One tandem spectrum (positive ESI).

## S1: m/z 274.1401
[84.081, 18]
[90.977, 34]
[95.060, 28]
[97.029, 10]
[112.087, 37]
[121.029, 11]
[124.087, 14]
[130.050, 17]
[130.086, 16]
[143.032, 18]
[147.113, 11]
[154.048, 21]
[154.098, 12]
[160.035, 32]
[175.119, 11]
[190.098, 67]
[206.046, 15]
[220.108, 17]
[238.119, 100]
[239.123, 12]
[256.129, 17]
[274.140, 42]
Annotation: C11H20N3O5+; most likely C11H19N3O5 as [M+H]+. No structure assigned. It comes off at 0.2 min.
Peak formulas, by exact mass: 274.140: C11H20N3O5+ (precursor) | 256.129: C11H18N3O4+ loss of H2O | 238.119: C11H16N3O3+ loss of 2 H2O | 220.108: C11H14N3O2+ loss of 3 H2O | 190.098: C10H12N3O+ loss of CH8O4 | 160.035: C4H6N3O4+ | 154.098: C7H12N3O+ | 147.113: C6H15N2O2+ | 130.086: C6H12NO2+ | 130.050: C5H8NO3+ | 124.087: C6H10N3+ | 121.029: C7H5O2+ | 112.087: C5H10N3+ | 97.029: C5H5O2+ | 95.060: C5H7N2+ | 84.081: C5H10N+

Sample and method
Organism: Mus musculus
Instrument: Q Exactive
Preparation in this study: Feces extracted with cold 50% methanol (10 uL per mg), bead homogenized. UHPLC Kinetex C18, water/acetonitrile with 0.1% formic acid, 10 min gradient, Q Exactive, positive ESI, DDA.
Material: feces
Method: C18 positive mode DDA Q Exactive
Project: Maternal Infant Mouse Antibiotics
Tags: antibiotics, milk
Accession: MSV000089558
